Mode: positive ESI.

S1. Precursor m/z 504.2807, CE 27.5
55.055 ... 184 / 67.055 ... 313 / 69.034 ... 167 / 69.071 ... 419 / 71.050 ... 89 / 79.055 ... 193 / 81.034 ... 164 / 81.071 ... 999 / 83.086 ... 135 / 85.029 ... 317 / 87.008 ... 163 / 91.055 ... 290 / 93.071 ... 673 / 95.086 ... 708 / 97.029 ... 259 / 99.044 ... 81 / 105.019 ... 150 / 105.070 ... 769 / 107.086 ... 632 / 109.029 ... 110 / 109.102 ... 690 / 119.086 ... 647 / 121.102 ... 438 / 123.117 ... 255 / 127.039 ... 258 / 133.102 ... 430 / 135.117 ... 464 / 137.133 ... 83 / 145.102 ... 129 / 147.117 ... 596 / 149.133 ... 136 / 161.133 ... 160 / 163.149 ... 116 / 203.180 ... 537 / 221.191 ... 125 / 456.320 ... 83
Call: Likely formula C24H38O10 ([M+NH4]+, ion C24H42NO10+). (p = 0.98).

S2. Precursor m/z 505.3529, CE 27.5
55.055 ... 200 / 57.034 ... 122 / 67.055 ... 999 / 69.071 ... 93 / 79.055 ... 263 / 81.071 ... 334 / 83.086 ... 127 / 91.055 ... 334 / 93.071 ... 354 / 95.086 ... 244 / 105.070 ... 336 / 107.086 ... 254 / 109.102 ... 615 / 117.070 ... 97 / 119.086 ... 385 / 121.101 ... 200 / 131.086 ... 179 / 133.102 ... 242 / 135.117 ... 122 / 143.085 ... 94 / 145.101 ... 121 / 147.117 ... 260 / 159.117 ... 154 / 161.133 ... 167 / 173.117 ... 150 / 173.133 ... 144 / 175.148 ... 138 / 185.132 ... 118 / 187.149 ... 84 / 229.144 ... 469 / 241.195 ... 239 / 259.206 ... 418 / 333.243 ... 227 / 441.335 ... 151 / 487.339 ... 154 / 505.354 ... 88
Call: Composition C30H49O6+; not identified further. (p = 0.99).

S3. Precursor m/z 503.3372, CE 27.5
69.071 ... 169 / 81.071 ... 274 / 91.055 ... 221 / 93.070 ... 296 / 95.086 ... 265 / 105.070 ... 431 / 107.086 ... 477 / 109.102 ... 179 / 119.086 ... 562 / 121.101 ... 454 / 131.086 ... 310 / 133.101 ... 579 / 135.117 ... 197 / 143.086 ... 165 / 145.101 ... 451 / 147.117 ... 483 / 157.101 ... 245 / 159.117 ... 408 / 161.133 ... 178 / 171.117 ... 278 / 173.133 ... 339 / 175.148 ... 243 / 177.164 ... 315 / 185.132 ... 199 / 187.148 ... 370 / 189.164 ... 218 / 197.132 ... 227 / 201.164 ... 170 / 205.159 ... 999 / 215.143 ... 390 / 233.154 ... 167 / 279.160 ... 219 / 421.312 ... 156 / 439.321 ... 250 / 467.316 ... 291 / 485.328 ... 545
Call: Likely formula C30H46O6 ([M+H]+, ion C30H47O6+). (p = 0.89).

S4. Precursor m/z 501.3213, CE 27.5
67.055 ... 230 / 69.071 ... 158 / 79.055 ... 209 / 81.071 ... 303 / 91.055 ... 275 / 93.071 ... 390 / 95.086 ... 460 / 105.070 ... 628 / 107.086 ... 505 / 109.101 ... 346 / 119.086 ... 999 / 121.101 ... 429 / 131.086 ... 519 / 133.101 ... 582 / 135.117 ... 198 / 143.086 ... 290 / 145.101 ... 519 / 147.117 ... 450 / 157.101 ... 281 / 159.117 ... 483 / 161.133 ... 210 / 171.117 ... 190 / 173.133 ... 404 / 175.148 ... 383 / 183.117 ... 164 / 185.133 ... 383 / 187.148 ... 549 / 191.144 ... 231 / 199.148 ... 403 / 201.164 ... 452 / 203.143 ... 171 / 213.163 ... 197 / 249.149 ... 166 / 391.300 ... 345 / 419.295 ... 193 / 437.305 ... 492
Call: Composition C30H45O6+; not identified further. (p = 1.00).

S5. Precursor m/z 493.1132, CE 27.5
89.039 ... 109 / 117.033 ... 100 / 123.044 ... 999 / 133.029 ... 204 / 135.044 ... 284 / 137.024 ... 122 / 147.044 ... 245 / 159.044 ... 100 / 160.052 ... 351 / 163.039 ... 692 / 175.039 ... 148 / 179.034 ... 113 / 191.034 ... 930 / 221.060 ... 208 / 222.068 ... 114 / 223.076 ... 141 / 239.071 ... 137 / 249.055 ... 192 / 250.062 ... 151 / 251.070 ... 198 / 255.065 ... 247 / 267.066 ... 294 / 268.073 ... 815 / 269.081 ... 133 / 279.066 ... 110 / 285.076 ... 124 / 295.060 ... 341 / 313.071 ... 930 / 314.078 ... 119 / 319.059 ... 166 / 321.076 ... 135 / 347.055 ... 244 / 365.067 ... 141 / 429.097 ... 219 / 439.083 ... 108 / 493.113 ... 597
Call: Composition C26H21O10+; not identified further. (p = 0.99).

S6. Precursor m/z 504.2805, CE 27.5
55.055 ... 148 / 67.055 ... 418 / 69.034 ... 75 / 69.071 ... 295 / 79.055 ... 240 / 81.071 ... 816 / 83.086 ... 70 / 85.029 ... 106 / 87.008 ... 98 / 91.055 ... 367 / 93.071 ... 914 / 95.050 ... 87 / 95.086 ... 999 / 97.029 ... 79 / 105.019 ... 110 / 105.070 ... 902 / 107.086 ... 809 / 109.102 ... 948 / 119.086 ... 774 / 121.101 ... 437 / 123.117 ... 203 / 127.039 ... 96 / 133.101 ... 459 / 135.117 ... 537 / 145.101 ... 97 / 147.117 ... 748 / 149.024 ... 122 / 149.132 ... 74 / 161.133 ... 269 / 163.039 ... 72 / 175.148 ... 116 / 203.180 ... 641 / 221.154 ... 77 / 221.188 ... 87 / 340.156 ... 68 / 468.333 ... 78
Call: Likely formula C24H38O10 ([M+NH4]+, ion C24H42NO10+). (p = 0.98).

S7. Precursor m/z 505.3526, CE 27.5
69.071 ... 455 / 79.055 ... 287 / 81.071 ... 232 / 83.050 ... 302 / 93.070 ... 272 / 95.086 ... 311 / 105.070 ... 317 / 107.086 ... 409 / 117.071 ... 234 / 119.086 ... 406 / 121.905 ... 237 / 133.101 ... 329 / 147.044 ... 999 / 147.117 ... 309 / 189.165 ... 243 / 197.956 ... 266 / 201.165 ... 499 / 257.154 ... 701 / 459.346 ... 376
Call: Composition C30H49O6+; not identified further. (p = 0.99).
Possible structures for C30H48O6 [M+H]+ (probability): CC(CCC(=O)O)C1CCC2C3CCC4CC(OC(=O)CCCCC(=O)O)CCC4(C)C3CCC12C (16%); Myrianthic acid, CC1CCC2(C(=O)O)CCC3(C)C(=CCC4C5(C)CC(O)C(O)C(C)(CO)C5CCC43C)C2C1(C)O (9%); Arjungenin, CC1(C)CCC2(C(=O)O)CCC3(C)C(=CCC4C5(C)CC(O)C(O)C(C)(CO)C5CCC43C)C2C1O (4%); not listed (71%)

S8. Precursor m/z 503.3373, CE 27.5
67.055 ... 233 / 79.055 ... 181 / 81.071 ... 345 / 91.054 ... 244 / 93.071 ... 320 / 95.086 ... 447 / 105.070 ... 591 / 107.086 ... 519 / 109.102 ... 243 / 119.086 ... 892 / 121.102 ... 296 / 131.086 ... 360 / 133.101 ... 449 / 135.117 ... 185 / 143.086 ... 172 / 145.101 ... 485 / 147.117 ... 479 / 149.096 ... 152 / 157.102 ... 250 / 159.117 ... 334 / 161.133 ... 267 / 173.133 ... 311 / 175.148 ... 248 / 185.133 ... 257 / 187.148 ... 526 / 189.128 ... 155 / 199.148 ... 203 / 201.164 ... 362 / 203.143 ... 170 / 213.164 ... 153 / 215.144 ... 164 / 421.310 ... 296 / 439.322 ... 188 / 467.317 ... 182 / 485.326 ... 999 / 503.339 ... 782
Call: Likely formula C30H46O6 ([M+H]+, ion C30H47O6+). (p = 0.86).

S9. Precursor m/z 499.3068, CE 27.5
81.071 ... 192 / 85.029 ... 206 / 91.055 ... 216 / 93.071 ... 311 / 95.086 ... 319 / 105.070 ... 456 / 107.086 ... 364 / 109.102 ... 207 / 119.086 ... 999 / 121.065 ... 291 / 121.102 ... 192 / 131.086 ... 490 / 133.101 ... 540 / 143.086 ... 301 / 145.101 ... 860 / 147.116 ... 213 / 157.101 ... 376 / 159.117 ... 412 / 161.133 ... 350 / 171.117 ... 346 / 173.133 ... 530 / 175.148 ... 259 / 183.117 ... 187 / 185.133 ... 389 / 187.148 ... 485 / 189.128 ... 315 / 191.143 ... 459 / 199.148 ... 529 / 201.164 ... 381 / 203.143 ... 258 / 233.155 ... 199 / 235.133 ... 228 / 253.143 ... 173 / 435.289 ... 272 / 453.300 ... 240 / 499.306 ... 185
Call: Composition C30H43O6+; not identified further. (p = 1.00).

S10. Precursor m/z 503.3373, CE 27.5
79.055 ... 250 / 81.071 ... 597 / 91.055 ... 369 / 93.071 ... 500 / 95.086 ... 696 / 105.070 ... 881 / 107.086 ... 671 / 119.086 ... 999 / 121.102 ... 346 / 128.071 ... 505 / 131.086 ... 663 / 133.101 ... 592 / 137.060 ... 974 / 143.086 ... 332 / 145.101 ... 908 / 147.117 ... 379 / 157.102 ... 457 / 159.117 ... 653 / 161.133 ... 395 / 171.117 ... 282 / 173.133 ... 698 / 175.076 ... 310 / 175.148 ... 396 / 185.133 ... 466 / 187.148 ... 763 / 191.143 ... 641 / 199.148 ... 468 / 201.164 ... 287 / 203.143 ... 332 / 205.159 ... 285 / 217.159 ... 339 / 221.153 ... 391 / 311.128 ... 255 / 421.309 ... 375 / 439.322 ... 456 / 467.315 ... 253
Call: Composition C30H47O6+; not identified further. (p = 1.00).

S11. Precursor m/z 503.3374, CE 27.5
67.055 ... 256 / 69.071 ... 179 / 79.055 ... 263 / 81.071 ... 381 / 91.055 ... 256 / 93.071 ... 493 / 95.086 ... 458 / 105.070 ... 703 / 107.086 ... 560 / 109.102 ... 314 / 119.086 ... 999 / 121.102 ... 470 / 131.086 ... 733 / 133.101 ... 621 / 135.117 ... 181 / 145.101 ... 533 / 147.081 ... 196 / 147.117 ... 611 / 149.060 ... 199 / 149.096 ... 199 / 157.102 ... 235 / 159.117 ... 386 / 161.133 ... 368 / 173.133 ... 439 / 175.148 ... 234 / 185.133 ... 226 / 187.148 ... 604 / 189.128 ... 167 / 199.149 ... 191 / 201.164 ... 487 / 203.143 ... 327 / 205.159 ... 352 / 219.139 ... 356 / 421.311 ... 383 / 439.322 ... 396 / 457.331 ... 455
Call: Likely formula C30H46O6 ([M+H]+, ion C30H47O6+). (p = 0.85).

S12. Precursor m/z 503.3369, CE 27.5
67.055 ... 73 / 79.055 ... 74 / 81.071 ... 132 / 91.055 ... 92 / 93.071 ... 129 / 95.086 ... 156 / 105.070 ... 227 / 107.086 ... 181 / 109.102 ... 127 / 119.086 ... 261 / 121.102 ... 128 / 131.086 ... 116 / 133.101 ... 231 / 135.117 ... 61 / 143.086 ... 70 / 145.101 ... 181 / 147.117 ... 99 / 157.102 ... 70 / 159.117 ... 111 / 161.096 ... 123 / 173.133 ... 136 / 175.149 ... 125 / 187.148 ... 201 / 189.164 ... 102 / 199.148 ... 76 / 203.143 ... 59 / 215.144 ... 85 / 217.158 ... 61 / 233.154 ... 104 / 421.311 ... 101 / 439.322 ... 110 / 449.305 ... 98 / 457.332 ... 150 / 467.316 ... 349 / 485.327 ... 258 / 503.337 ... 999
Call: Likely formula C30H46O6 ([M+H]+, ion C30H47O6+). (p = 0.86).

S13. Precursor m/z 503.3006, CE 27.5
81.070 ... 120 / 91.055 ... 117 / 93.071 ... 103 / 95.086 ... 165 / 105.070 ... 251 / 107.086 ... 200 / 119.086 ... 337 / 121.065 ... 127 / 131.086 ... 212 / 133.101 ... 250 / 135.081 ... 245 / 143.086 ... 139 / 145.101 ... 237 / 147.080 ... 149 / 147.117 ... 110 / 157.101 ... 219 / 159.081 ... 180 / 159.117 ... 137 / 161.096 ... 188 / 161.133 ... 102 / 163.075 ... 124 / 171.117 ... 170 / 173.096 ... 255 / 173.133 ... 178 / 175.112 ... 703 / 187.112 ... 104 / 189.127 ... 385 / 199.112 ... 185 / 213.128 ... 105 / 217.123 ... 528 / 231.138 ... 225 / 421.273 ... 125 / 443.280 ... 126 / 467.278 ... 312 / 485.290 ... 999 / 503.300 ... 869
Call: Composition C29H43O7+; not identified further. (p = 0.99).

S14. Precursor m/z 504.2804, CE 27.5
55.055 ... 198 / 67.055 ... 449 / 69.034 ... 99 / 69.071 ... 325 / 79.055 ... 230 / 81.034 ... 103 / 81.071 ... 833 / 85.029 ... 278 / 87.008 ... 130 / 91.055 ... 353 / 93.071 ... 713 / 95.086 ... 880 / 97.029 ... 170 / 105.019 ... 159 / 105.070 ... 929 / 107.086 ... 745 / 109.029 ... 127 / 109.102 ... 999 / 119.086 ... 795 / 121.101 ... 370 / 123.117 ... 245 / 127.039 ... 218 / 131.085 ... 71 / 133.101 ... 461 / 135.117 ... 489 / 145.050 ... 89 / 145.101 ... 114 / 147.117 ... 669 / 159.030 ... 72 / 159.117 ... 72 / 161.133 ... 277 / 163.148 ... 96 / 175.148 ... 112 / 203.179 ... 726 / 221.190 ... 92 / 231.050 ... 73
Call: Likely formula C24H38O10 ([M+NH4]+, ion C24H42NO10+). (p = 0.98).

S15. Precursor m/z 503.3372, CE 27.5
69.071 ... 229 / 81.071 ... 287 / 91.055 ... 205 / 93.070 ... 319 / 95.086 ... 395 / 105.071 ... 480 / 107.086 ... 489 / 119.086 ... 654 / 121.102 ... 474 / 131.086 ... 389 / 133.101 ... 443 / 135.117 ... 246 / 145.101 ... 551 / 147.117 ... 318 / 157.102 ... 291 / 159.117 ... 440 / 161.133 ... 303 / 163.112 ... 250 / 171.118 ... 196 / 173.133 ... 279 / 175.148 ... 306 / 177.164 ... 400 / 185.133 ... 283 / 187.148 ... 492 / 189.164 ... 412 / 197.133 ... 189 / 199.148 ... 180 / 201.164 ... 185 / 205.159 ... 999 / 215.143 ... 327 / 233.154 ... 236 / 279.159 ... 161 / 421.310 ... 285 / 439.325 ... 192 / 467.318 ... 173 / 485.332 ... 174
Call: Likely formula C30H46O6 ([M+H]+, ion C30H47O6+). (p = 0.85).

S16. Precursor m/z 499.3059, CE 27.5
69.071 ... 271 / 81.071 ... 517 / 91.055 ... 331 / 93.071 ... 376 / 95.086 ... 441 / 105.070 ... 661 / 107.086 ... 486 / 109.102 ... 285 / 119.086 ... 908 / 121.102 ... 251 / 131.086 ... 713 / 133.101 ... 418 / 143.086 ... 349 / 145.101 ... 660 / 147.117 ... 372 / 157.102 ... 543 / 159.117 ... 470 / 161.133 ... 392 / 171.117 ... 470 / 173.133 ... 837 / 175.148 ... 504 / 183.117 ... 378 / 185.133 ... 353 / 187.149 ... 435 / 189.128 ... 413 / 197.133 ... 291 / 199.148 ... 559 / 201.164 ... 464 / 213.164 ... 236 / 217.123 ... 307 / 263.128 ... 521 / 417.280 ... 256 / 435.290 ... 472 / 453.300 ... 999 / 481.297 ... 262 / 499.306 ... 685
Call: Composition C30H43O6+; not identified further. (p = 1.00).

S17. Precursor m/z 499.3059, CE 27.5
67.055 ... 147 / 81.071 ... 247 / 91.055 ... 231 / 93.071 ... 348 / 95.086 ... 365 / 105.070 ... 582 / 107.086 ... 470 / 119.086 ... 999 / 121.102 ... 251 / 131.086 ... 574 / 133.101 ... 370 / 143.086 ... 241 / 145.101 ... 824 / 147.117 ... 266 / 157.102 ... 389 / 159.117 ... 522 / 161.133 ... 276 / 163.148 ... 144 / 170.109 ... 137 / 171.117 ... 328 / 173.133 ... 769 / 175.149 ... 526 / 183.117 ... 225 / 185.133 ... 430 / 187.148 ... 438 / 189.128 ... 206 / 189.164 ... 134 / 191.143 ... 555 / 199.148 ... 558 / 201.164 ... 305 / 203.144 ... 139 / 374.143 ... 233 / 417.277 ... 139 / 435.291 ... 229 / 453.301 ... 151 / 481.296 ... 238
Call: Composition C30H43O6+; not identified further. (p = 1.00).

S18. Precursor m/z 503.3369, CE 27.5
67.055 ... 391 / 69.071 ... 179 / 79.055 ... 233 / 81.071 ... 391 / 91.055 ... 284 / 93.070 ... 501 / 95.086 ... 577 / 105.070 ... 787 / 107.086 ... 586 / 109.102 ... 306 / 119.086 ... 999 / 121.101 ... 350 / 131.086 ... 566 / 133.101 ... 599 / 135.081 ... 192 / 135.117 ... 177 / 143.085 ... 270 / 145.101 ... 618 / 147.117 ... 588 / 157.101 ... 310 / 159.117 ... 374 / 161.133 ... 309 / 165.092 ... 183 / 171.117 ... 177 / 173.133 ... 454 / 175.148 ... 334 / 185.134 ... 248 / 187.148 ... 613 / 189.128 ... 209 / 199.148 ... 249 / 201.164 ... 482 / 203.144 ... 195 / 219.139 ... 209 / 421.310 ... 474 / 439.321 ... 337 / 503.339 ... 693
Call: Likely formula C30H46O6 ([M+H]+, ion C30H47O6+). (p = 0.84).

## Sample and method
Organism listed for the study: Perilla frutescens
Instrument: Q Exactive
Dataset: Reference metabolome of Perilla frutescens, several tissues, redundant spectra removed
